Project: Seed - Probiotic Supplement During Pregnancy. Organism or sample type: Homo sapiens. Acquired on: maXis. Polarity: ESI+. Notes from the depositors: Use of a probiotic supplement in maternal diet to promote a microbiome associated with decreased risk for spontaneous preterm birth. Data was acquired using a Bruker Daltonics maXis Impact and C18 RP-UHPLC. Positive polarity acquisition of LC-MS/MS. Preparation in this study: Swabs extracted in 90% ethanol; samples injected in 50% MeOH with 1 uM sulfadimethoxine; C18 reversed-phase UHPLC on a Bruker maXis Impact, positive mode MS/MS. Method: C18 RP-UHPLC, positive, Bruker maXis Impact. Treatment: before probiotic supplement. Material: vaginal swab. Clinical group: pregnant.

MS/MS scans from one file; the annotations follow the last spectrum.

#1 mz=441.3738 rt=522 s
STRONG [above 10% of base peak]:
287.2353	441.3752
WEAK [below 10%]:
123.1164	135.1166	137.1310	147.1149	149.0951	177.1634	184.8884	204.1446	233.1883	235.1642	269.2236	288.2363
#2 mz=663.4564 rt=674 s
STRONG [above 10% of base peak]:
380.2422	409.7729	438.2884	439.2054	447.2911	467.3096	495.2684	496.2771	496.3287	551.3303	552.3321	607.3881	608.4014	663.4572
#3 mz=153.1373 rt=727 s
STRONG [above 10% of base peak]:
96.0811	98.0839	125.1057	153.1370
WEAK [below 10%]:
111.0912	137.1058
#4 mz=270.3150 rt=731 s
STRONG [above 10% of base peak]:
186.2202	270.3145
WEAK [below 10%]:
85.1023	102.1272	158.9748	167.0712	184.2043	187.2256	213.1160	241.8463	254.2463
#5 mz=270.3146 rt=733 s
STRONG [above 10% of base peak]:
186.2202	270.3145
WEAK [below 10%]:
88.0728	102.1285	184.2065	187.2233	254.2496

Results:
1 (441.3738): Ion formula C30H49O2+; adduct and structure open.
Peak formulas, by exact mass: 123.1164: C9H15+; 135.1166: C10H15+; 137.1310: C10H17+; 149.0951: C10H13O+; 177.1634: C13H21+; 233.1883: C16H25O+; 287.2353: C20H31O+ (loss of C10H18O); 441.3752: precursor
2 (663.4564): Formula C42H63O4P, ion [M+H]+. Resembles Tris(2,4-di-tert-butylphenyl)phosphate (c1(OP(=O)(Oc2ccc(C(C)(C)C)cc2C(C)(C)C)Oc2ccc(C(C)(C)C)cc2C(C)(C)C)ccc(C(C)(C)C)cc1C(C)(C)C) but not peak for peak; possibly an isomer.
Peak formulas, by exact mass: 439.2054: C26H32O4P+; 495.2684: C30H40O4P+ (loss of C12H24); 551.3303: C34H48O4P+ (loss of C8H16); 607.3881: C38H56O4P+ (loss of C4H8); 663.4572: precursor
3 (153.1373): Ion formula C9H17N2+; adduct and structure open.
Peak formulas, by exact mass: 96.0811: C6H10N+ (loss of C3H7N); 111.0912: C6H11N2+ (loss of C3H6); 125.1057: C7H13N2+ (loss of C2H4); 137.1058: C8H13N2+ (loss of CH4); 153.1370: precursor
4 (270.3150): Ion formula C18H40N+; adduct and structure open. Class: Organonitrogen compounds.
Peak formulas, by exact mass: 85.1023: C6H13+ (loss of C12H27N); 102.1272: C6H16N+ (loss of C12H24); 184.2043: C12H26N+ (loss of C6H14); 186.2202: C12H28N+ (loss of C6H12); 270.3145: precursor
5 (270.3146): Ion formula C18H40N+; adduct and structure open.
Peak formulas, by exact mass: 102.1285: C6H16N+ (loss of C12H24); 184.2065: C12H26N+ (loss of C6H14); 186.2202: C12H28N+ (loss of C6H12); 270.3145: precursor
